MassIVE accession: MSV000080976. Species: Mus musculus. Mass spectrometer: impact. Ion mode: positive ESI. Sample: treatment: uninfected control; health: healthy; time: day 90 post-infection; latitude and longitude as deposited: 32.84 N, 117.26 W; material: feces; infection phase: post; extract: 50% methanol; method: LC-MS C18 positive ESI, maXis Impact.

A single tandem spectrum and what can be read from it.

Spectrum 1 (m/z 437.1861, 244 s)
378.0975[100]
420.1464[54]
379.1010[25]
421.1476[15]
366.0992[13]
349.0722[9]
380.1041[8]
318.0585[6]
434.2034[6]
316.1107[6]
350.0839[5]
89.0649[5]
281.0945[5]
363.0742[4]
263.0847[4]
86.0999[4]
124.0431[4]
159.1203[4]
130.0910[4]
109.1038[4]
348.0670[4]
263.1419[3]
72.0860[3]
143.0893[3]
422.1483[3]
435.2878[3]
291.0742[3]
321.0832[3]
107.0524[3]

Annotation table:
1 (437.1861): Ion C21H22FN8O2+; neutral C21H21FN8O2, RDBE 15; structure open.
Peak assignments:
  263.0847 = C16H11N2O2+
  350.0839 = C16H9FN7O2+ loss of C5H13N
